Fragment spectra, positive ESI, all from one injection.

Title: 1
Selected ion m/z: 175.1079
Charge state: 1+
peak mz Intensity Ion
1 55.0546 3 C4H7+
2 60.0559 36
3 70.0652 33 C4H8N+
4 72.0808 100 C4H10N+
5 112.0869 4
6 116.0706 36 C5H10NO2+
7 118.0862 48 C5H12NO2+
8 129.1022 50 C6H13N2O+
9 130.0974 12
10 157.1084 3
11 158.0924 15
$$$$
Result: Formula C7H14N2O3, ion [M+H]+. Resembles Gly-Val (CC(C)C(N=C(O)CN)C(=O)O) but not peak for peak; possibly an isomer. Compound class: Carboxylic acids and derivatives. Retention time: 64 s.

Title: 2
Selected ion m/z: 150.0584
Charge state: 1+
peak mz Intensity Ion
1 56.0498 72 C3H6N+
2 61.0109 23 C2H5S+
3 74.0238 4 C2H4NO2+
4 74.0600 5 C3H8NO+
5 87.0263 6 C4H7S+
6 102.0549 28 C4H8NO2+
7 104.0528 100 C4H10NS+
8 113.9634 3
9 133.0317 70 C5H9O2S+
10 150.0584 14 C5H12NO2S+ (precursor)
$$$$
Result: Methionine, C5H11NO2S, [M+H]+, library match (level 2). SMILES CSCCC(N)C(=O)O. (Organic acids and derivatives > Carboxylic acids and derivatives). Retention time: 61 s.

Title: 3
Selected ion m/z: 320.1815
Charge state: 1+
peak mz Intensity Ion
1 72.0808 78 C4H10N+
2 74.0601 26 C3H8NO+
3 86.0964 15 C5H12N+
4 110.0713 8 C5H8N3+
5 120.0654 12 C4H10NO3+
6 128.1070 29 C7H14NO+
7 155.1179 6 C8H15N2O+
8 173.1284 100 C8H17N2O2+
9 185.0920 32 C8H13N2O3+
10 187.1077 9 C8H15N2O3+
11 187.1439 7 C9H19N2O2+
12 201.1233 21 C9H17N2O3+
13 203.1026 23 C8H15N2O4+
14 221.1131 22 C8H17N2O5+
$$$$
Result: Likely formula C13H25N3O6 ([M+H]+, ion C13H26N3O6+). Class: Polypeptides. Estimated probability 1.00. Retention time: 70 s.
Structure candidates for C13H25N3O6 [M+H]+, most likely first: Val-Thr-Thr, CC(C)C(N)C(=O)NC(C(=O)NC(C(=O)O)C(C)O)C(C)O (48%); none of these (52%)

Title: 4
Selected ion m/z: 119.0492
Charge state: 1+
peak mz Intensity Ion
1 65.0387 6 C5H5+
2 72.0808 11
3 91.0542 100 C7H7+
4 92.0575 4
5 97.0076 3
6 119.0491 59 C8H7O+ (precursor)
$$$$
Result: The ion is C8H7O+. May be an in-source fragment. Estimated probability 0.99. Retention time: 73 s.

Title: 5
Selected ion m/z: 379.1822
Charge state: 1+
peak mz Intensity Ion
1 60.0447 100 C2H6NO+
2 72.0809 25 C4H10N+
3 102.0550 28 C4H8NO2+
4 118.0862 53 C5H12NO2+
5 120.0655 26 C4H10NO3+
6 129.0656 25 C5H9N2O2+
7 147.0763 55 C5H11N2O3+
8 157.0609 46 C6H9N2O3+
9 159.1129 65 C7H15N2O2+
10 167.0813 26 C8H11N2O2+
11 175.0712 38 C6H11N2O4+
12 187.1076 84 C8H15N2O3+
13 205.1182 96 C8H17N2O4+
14 244.0927 26 C9H14N3O5+
$$$$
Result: Likely formula C14H26N4O8 ([M+H]+, ion C14H27N4O8+). Class: Polypeptides. Estimated probability 1.00. Retention time: 72 s.
Structure candidates for C14H26N4O8 [M+H]+, most likely first: CC(C)C(NC(=O)C(CO)NC(=O)C(CO)NC(=O)C(N)CO)C(=O)O (in silico) (20%); CC(C)C(NC(=O)C(N)CO)C(=O)NC(CO)C(=O)NC(CO)C(=O)O (4%); none of these (76%)

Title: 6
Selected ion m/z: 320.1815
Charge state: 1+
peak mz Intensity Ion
1 72.0808 63 C4H10N+
2 74.0600 25 C3H8NO+
3 86.0964 7 C5H12N+
4 102.0551 7 C4H8NO2+
5 110.0712 7 C5H8N3+
6 120.0656 14 C4H10NO3+
7 128.1071 24 C7H14NO+
8 173.0927 8 C7H13N2O3+
9 173.1285 100 C8H17N2O2+
10 185.0921 23 C8H13N2O3+
11 201.1232 21 C9H17N2O3+
12 203.1025 19 C8H15N2O4+
13 221.1133 21 C8H17N2O5+
14 231.0977 6 C9H15N2O5+
$$$$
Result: Likely formula C13H25N3O6 ([M+H]+, ion C13H26N3O6+). Class: Polypeptides. Estimated probability 0.99. Retention time: 64 s.
Structure candidates for C13H25N3O6 [M+H]+, most likely first: Val-Thr-Thr, CC(C)C(N)C(=O)NC(C(=O)NC(C(=O)O)C(C)O)C(C)O (48%); none of these (52%)

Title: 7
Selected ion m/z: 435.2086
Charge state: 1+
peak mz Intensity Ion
1 60.0446 24 C2H6NO+
2 86.0964 100 C5H12N+
3 134.0447 19 C4H8NO4+
4 142.1224 24 C8H16NO+
5 148.0603 11 C5H10NO4+
6 152.1070 11 C9H14NO+
7 171.0759 15 C7H11N2O3+
8 187.1442 40 C9H19N2O2+
9 189.0870 34 C7H13N2O4+
10 197.1289 18 C10H17N2O2+
11 203.0658 23 C7H11N2O5+
12 215.1389 15 C10H19N2O3+
13 221.0767 45 C7H13N2O6+
14 286.1034 25 C11H16N3O6+
$$$$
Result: Likely formula C17H30N4O9 ([M+H]+, ion C17H31N4O9+). Class: Polypeptides. Estimated probability 0.99. Retention time: 60 s.
Structure candidates for C17H30N4O9 [M+H]+, most likely first: CC(C)CC(N)C(=O)NC(C(=O)NC(CO)C(=O)NC(CC(=O)O)C(=O)O)C(C)O (in silico) (7%); CCC(C)C(N)C(=O)NC(C(=O)NC(CO)C(=O)NC(CC(=O)O)C(=O)O)C(C)O (in silico) (4%); none of these (89%)

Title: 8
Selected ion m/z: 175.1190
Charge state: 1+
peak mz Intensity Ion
1 60.0559 54
2 70.0652 50 C4H8N+
3 72.0808 40 C4H10N+
4 112.0868 5 C5H10N3+
5 114.1027 2 C5H12N3+
6 115.0866 2 C5H11N2O+
7 116.0705 54 C5H10NO2+ (*CCCC(N)C(=O)O)
8 117.0738 1
9 118.0861 17
10 129.1021 18
11 130.0974 19 C5H12N3O+
12 157.1084 4 C6H13N4O+
13 158.0923 20 C6H12N3O2+
14 175.1189 100 C6H15N4O2+ (precursor)
$$$$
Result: Level 2: Arginine | C6H14N4O2 | [M+H]+ | N=C(N)NCCCC(N)C(=O)O. (Organic acids and derivatives > Carboxylic acids and derivatives). Retention time: 71 s.

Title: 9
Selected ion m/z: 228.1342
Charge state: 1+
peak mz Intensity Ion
1 72.0808 22 C4H10N+
2 83.0603 100 C4H7N2+
3 84.0444 17 C4H6NO+
4 118.0862 16 C5H12NO2+
5 129.0659 4 C5H9N2O2+
6 182.1288 51 C9H16N3O+
7 183.1128 23 C9H15N2O2+
8 228.1341 97 C10H18N3O3+ (precursor)
$$$$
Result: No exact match. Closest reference: Pyroglutamylvaline, CC(C)C(NC(=O)C1CCC(=O)N1)C(=O)O ([M+H]+ 229.1183), shifted by -0.9840 (+HN -O). Formula C10H17N3O3, [M+H]+. The link is tentative. Retention time: 57 s.

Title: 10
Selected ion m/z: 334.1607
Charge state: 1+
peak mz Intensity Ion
1 72.0809 100 C4H10N+
2 86.0964 84 C5H12N+
3 120.0659 16 C4H10NO3+
4 129.1022 35 C6H13N2O+
5 130.0499 21 C5H8NO3+
6 147.0765 15 C5H11N2O3+
7 159.1129 33 C7H15N2O2+
8 169.0972 19 C8H13N2O2+
9 173.1283 19 C8H17N2O2+
10 183.1130 28 C9H15N2O2+
11 187.1078 38 C8H15N2O3+
12 201.1232 22 C9H17N2O3+
13 215.1029 16 C9H15N2O4+
14 217.0820 41 C8H13N2O5+
$$$$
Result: Likely formula C13H23N3O7 ([M+H]+, ion C13H24N3O7+). Estimated probability 0.97. Retention time: 66 s.
Structure candidates for C13H23N3O7 [M+H]+, most likely first: Val-Glu-Ser, CC(C)C(N)C(=O)NC(CCC(=O)O)C(=O)NC(CO)C(=O)O (6%); Glu-Val-Ser, CC(C)C(NC(=O)C(N)CCC(=O)O)C(=O)NC(CO)C(=O)O (4%); none of these (90%)

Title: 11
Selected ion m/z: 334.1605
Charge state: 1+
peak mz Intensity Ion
1 72.0808 90 C4H10N+
2 86.0964 100 C5H12N+
3 106.0499 15 C3H8NO3+
4 120.0656 14 C4H10NO3+
5 130.0499 18 C5H8NO3+
6 147.0767 15 C5H11N2O3+
7 159.1128 24 C7H15N2O2+
8 169.0977 14 C8H13N2O2+
9 173.1282 17 C8H17N2O2+
10 183.1128 26 C9H15N2O2+
11 187.1076 44 C8H15N2O3+
12 201.1231 33 C9H17N2O3+
13 203.0663 15 C7H11N2O5+
14 217.0816 20 C8H13N2O5+
$$$$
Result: Likely formula C13H23N3O7 ([M+H]+, ion C13H24N3O7+). Estimated probability 0.97. Retention time: 72 s.
Structure candidates for C13H23N3O7 [M+H]+, most likely first: Val-Glu-Ser, CC(C)C(N)C(=O)NC(CCC(=O)O)C(=O)NC(CO)C(=O)O (6%); Glu-Val-Ser, CC(C)C(NC(=O)C(N)CCC(=O)O)C(=O)NC(CO)C(=O)O (4%); none of these (90%)

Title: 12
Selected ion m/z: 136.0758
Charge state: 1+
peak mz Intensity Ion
1 91.0542 100 C7H7+
2 92.0575 4
3 107.0491 3
4 109.0648 4
5 118.0651 5 C8H8N+
6 119.0491 69 C8H7O+
7 120.0524 3
8 136.0756 97 C8H10NO+ (precursor)
$$$$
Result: The ion is C8H10NO+. May be an in-source fragment. Estimated probability 1.00. Retention time: 74 s.

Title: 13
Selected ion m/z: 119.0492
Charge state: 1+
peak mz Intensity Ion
1 65.0388 6 C5H5+
2 72.0808 12
3 91.0542 100 C7H7+
4 92.0575 5
5 119.0491 63 C8H7O+ (precursor)
$$$$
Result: The ion is C8H7O+. Estimated probability 1.00. Retention time: 61 s.

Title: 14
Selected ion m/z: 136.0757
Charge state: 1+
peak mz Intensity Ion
1 91.0542 100 C7H7+
2 92.0574 4
3 107.0491 3
4 109.0649 3
5 118.0650 5 C8H8N+
6 119.0491 72 C8H7O+
7 120.0524 4
8 136.0757 98 C8H10NO+ (precursor)
$$$$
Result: The ion is C8H10NO+. May be an in-source fragment. Estimated probability 1.00. Retention time: 62 s.

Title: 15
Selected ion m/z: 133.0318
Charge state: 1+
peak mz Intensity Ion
1 57.0338 5 C3H5O+
2 58.9953 6 C2H3S+
3 61.0109 56 C2H5S+
4 72.9372 22
5 74.9900 4
6 75.0264 5 C3H7S+
7 85.0107 6 C4H5S+
8 85.0284 13 C4H5O2+
9 87.0263 100 C4H7S+
10 90.9476 5
11 105.0005 6 C3H5O2S+
12 105.0369 6 C4H9OS+
13 113.9637 13
14 133.0317 56 C5H9O2S+ (precursor)
$$$$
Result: Tentative composition C5H9O2S+. Estimated probability 0.83. Retention time: 61 s.

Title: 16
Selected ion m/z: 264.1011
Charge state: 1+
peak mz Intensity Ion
1 61.0109 64 C2H5S+
2 87.0553 94 C3H7N2O+
3 104.0528 94 C4H10NS+
4 133.0318 34 C5H9O2S+
5 150.0583 74 C5H12NO2S+
6 153.0659 42 C7H9N2O2+
7 157.0608 42 C6H9N2O3+
8 159.0586 63 C6H11N2OS+
9 170.0923 35 C7H12N3O2+
10 182.0448 70
11 184.0427 77 C8H10NO2S+
12 187.0534 44 C7H11N2O2S+
13 205.0640 100 C7H13N2O3S+
14 230.0479 55
$$$$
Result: Likely formula C9H17N3O4S ([M+H]+, ion C9H18N3O4S+). Class: Carboxylic acids and derivatives. Estimated probability 1.00. Retention time: 60 s.
Structure candidates for C9H17N3O4S [M+H]+, most likely first: Asn-Met, CSCCC(NC(=O)C(N)CC(N)=O)C(=O)O (47%); none of these (53%)

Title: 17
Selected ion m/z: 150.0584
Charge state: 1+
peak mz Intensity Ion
1 56.0498 75 C3H6N+
2 61.0109 23 C2H5S+
3 74.0237 3 C2H4NO2+
4 74.0600 5 C3H8NO+
5 87.0263 7 C4H7S+
6 102.0549 26 C4H8NO2+
7 104.0528 100 C4H10NS+
8 130.9666 2
9 133.0317 73 C5H9O2S+
10 150.0584 15 C5H12NO2S+ (precursor)
$$$$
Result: [M+H]+, C5H11NO2S, C(=O)(O)C(N)CCSC, Methionine [level 2]. Belongs to Organic acids and derivatives > Carboxylic acids and derivatives. Retention time: 67 s.

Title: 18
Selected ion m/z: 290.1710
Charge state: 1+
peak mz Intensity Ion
1 70.0652 8 C4H8N+
2 72.0808 78 C4H10N+
3 74.0600 6 C3H8NO+
4 86.0964 21 C5H12N+
5 120.0655 17 C4H10NO3+
6 143.1178 100 C7H15N2O+
7 171.1128 18 C8H15N2O2+
8 173.0922 15 C7H13N2O3+
9 173.1277 5 C8H17N2O2+
10 175.1190 8
11 177.0869 7 C6H13N2O4+
12 191.1027 7 C7H15N2O4+
13 201.1232 8 C9H17N2O3+
14 272.1346 7
$$$$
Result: Likely formula C12H23N3O5 ([M+H]+, ion C12H24N3O5+). Estimated probability 0.97. Retention time: 65 s.
Structure candidates for C12H23N3O5 [M+H]+, most likely first: Val-Ala-Thr, CC(NC(=O)C(N)C(C)C)C(=O)NC(C(=O)O)C(C)O (11%); none of these (89%)

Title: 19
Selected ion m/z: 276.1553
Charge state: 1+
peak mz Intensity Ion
1 72.0808 58 C4H10N+
2 74.0601 16 C3H8NO+
3 84.0808 28 C5H10N+
4 86.0964 100 C5H12N+
5 128.1068 10 C7H14NO+
6 129.1022 41 C6H13N2O+
7 143.1179 19 C7H15N2O+
8 147.1127 13 C6H15N2O2+
9 159.1127 24 C7H15N2O2+
10 163.0712 23 C5H11N2O4+
11 173.1284 33 C8H17N2O2+
12 177.0870 28 C6H13N2O4+
13 201.1232 11 C9H17N2O3+
14 258.1447 21 C11H20N3O4+
$$$$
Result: Likely formula C11H21N3O5 ([M+H]+, ion C11H22N3O5+). Estimated probability 0.97. Retention time: 69 s.

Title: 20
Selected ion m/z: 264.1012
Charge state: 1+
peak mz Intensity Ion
1 56.0499 36 C3H6N+
2 61.0109 66 C2H5S+
3 87.0553 100 C3H7N2O+
4 104.0528 86 C4H10NS+
5 150.0583 67 C5H12NO2S+
6 153.0659 40 C7H9N2O2+
7 157.0608 45 C6H9N2O3+
8 159.0586 69 C6H11N2OS+
9 170.0924 38 C7H12N3O2+
10 182.0448 62
11 184.0426 74 C8H10NO2S+
12 187.0536 39 C7H11N2O2S+
13 205.0641 96 C7H13N2O3S+
14 230.0480 62
$$$$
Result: Likely formula C9H17N3O4S ([M+H]+, ion C9H18N3O4S+). Class: Carboxylic acids and derivatives. Estimated probability 1.00. Retention time: 66 s.
Structure candidates for C9H17N3O4S [M+H]+, most likely first: Asn-Met, CSCCC(NC(=O)C(N)CC(N)=O)C(=O)O (47%); none of these (53%)

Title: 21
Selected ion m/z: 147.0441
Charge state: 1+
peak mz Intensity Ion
1 84.0443 2
2 84.0808 5
3 91.0542 13 C7H7+
4 103.0541 5 C8H7+
5 119.0491 100 C8H7O+
6 120.0525 5
7 128.9506 5
8 130.0862 2
9 147.0439 42 C9H7O2+ (precursor)
$$$$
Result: The ion is C9H7O2+. May be an in-source fragment. Estimated probability 1.00. Retention time: 59 s.

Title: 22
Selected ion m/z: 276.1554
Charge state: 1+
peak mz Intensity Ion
1 60.0446 7 C2H6NO+
2 72.0808 64 C4H10N+
3 74.0601 13 C3H8NO+
4 84.0808 12 C5H10N+
5 86.0964 100 C5H12N+
6 128.1068 10 C7H14NO+
7 129.1022 12 C6H13N2O+
8 143.1179 27 C7H15N2O+
9 159.0768 6 C6H11N2O3+
10 159.1129 24 C7H15N2O2+
11 163.0714 23 C5H11N2O4+
12 173.1286 37 C8H17N2O2+
13 177.0869 30 C6H13N2O4+
14 201.1234 12 C9H17N2O3+
$$$$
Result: Likely formula C11H21N3O5 ([M+H]+, ion C11H22N3O5+). Estimated probability 0.97. Retention time: 63 s.

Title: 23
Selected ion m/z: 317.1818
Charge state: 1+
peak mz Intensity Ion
1 72.0808 26 C4H10N+
2 86.0964 100 C5H12N+
3 90.0549 13 C3H8NO2+
4 131.1178 19 C6H15N2O+
5 133.0607 9 C4H9N2O3+
6 143.1178 41 C7H15N2O+
7 148.0603 10 C5H10NO4+
8 182.1288 23 C9H16N3O+
9 183.1128 32 C9H15N2O2+
10 186.0872 24 C7H12N3O3+
11 187.0714 26 C7H11N2O4+
12 200.1395 10 C9H18N3O2+
13 204.0977 18 C7H14N3O4+
14 210.1237 9 C10H16N3O2+
$$$$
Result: Likely formula C13H24N4O5 ([M+H]+, ion C13H25N4O5+). Estimated probability 0.94. Retention time: 62 s.

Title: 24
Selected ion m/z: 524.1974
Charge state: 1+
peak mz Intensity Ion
1 119.0491 2
2 123.0440 7 C7H7O2+
3 136.0757 64
4 145.0497 4 C6H9O4+
5 147.0444 5 C9H7O2+
6 165.0546 99 C9H9O3+
7 182.0812 100 C9H12NO3+
8 183.0845 5
9 316.1758 2
$$$$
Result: Precursor ion composition C21H34NO14+; no structure assigned. Retention time: 62 s.

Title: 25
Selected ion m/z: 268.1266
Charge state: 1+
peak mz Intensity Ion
1 110.0713 57 C5H8N3+
2 123.0525 4
3 136.0756 12 C8H10NO+
4 151.0478 36 C5H8N2NaO2+
5 152.0318 27 C5H7NNaO3+
6 156.0768 7 C6H10N3O2+
7 169.0583 100 C5H10N2NaO3+
8 180.0269 5 C6H7NNaO4+
9 197.0893 4
10 223.1554 8
11 250.1155 3
12 251.0997 3
13 251.1501 4
14 268.1265 86 C10H19N3NaO4+ (precursor)
$$$$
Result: Likely formula C10H19N3O4 ([M+Na]+, ion C10H19N3NaO4+). Class: Carboxylic acids and derivatives. Estimated probability 0.97. Retention time: 59 s.
Structure candidates for C10H19N3O4 [M+Na]+, most likely first: H-Val-Gln-OH, CC(C)C(N)C(=O)NC(CCC(N)=O)C(=O)O (22%); Glutaminyl-Valine, CC(C)C(NC(=O)C(N)CCC(N)=O)C(=O)O (6%); none of these (72%)

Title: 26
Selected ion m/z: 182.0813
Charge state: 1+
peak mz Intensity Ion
1 91.0542 3 C7H7+
2 119.0492 16 C8H7O+
3 123.0440 31 C7H7O2+
4 136.0757 100 C8H10NO+
5 137.0791 4
6 147.0440 18 C9H7O2+
7 165.0546 48 C9H9O3+
8 166.0585 2
9 182.0811 5 C9H12NO3+ (precursor)
$$$$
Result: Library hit: Tyrosine; C9H11NO3; [M+H]+; NC(Cc1ccc(O)cc1)C(=O)O. Class: Organic acids and derivatives / Carboxylic acids and derivatives. May be an in-source fragment of scan 24. Retention time: 65 s.

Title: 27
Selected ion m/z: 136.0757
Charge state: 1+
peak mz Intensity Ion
1 90.9477 2
2 91.0542 100 C7H7+
3 92.0574 4
4 107.0491 2
5 109.0647 3
6 118.0650 5 C8H8N+
7 119.0491 70 C8H7O+
8 120.0524 4
9 136.0756 98 C8H10NO+ (precursor)
$$$$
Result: The ion is C8H10NO+. May be an in-source fragment. Estimated probability 1.00. Retention time: 68 s.

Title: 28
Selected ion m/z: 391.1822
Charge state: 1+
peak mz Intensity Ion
1 60.0447 3
2 72.0808 22 C4H10N+
3 76.0393 8 C2H6NO2+
4 84.0444 12 C4H6NO+
5 84.0807 3
6 87.0553 5 C3H7N2O+
7 102.0548 6 C4H8NO2+
8 114.0914 5 C6H12NO+
9 129.1021 5 C6H13N2O+
10 149.0230 4 C8H5O3+
11 159.1128 100 C7H15N2O2+
12 187.0713 82 C7H11N2O4+
13 187.1072 19 C8H15N2O3+
14 205.0815 7 C7H13N2O5+
$$$$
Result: Likely formula C15H26N4O8 ([M+H]+, ion C15H27N4O8+). Class: Polypeptides. Estimated probability 0.99. Retention time: 60 s.
Structure candidates for C15H26N4O8 [M+H]+, most likely first: CC(C)C(NC(=O)C(N)CO)C(=O)NC(CCC(=O)O)C(=O)NCC(=O)O (in silico) (18%); AS-I toxin, CC(C)C(NC(=O)C(N)CO)C(=O)NCC(=O)NC(CCC(=O)O)C(=O)O (3%); none of these (79%)

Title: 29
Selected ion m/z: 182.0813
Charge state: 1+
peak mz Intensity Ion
1 91.0542 4 C7H7+
2 119.0491 15 C8H7O+
3 123.0440 34 C7H7O2+
4 136.0757 100 C8H10NO+
5 137.0787 2
6 147.0440 18 C9H7O2+
7 165.0547 47 C9H9O3+
8 182.0811 5 C9H12NO3+ (precursor)
$$$$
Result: Level 2: Tyrosine | C9H11NO3 | [M+H]+ | NC(Cc1ccc(O)cc1)C(=O)O. (Organic acids and derivatives / Carboxylic acids and derivatives) May be an in-source fragment of scan 24. Retention time: 59 s.

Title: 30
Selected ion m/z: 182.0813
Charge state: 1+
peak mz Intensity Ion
1 91.0543 3 C7H7+
2 119.0491 16 C8H7O+
3 123.0440 31 C7H7O2+
4 136.0757 100 C8H10NO+
5 137.0792 4
6 147.0439 19 C9H7O2+
7 165.0546 52 C9H9O3+
8 166.0582 2
9 182.0812 5 C9H12NO3+ (precursor)
$$$$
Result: [M+H]+ of Tyrosine (C9H11NO3); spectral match. O=C(O)C(N)Cc1ccc(O)cc1. Compound class: Organic acids and derivatives / Carboxylic acids and derivatives. Retention time: 70 s.

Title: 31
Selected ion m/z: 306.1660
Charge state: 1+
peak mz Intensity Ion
1 60.0446 7 C2H6NO+
2 70.0652 8 C4H8N+
3 72.0808 26 C4H10N+
4 74.0601 7 C3H8NO+
5 86.0964 78 C5H12N+
6 106.0500 8 C3H8NO3+
7 129.1022 7 C6H13N2O+
8 157.0609 7 C6H9N2O3+
9 159.1126 21 C7H15N2O2+
10 173.1284 100 C8H17N2O2+
11 175.0718 6 C6H11N2O4+
12 175.1195 7
13 193.0820 18 C6H13N2O5+
14 201.1235 15 C9H17N2O3+
$$$$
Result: Likely formula C12H23N3O6 ([M+H]+, ion C12H24N3O6+). Class: Polypeptides. Estimated probability 0.98. Retention time: 69 s.
Structure candidates for C12H23N3O6 [M+H]+, most likely first: Leu-Ser-Ser, CC(C)CC(N)C(=O)NC(CO)C(=O)NC(CO)C(=O)O (39%); Ile-Ser-Ser, CCC(C)C(N)C(=O)NC(CO)C(=O)NC(CO)C(=O)O (8%); none of these (53%)

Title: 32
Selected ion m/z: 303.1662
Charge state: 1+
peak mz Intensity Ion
1 70.0652 36 C4H8N+
2 72.0808 100 C4H10N+
3 86.0964 37 C5H12N+
4 129.1022 41 C6H13N2O+
5 133.0607 17 C4H9N2O3+
6 143.1179 21 C7H15N2O+
7 148.0601 13 C5H10NO4+
8 169.0972 9 C8H13N2O2+
9 169.1334 9 C9H17N2O+
10 173.0556 10 C6H9N2O4+
11 187.0712 19 C7H11N2O4+
12 190.0819 11 C6H12N3O4+
13 203.1024 62 C8H15N2O4+
14 204.1003 13 C10H12N4O+•
$$$$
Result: Likely formula C12H22N4O5 ([M+H]+, ion C12H23N4O5+). Estimated probability 0.95. Retention time: 59 s.

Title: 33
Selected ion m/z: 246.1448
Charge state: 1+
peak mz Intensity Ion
1 72.0808 85 C4H10N+
2 83.0604 19 C4H7N2+
3 84.0444 21 C4H6NO+
4 84.0808 8 C5H10N+
5 86.0964 100 C5H12N+
6 118.0862 36 C5H12NO2+
7 130.0501 8 C5H8NO3+
8 133.0605 13 C4H9N2O3+
9 147.0764 16 C5H11N2O3+
10 148.0606 10 C5H10NO4+
11 182.1288 16 C9H16N3O+
12 183.1127 78 C9H15N2O2+
13 228.1341 81 C10H18N3O3+
14 229.1169 25
$$$$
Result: Likely formula C10H19N3O4 ([M+H]+, ion C10H20N3O4+). Class: Carboxylic acids and derivatives. Estimated probability 0.95. Retention time: 59 s.

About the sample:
Species named by the depositors: Mammalia
Instrument: Q Exactive
Study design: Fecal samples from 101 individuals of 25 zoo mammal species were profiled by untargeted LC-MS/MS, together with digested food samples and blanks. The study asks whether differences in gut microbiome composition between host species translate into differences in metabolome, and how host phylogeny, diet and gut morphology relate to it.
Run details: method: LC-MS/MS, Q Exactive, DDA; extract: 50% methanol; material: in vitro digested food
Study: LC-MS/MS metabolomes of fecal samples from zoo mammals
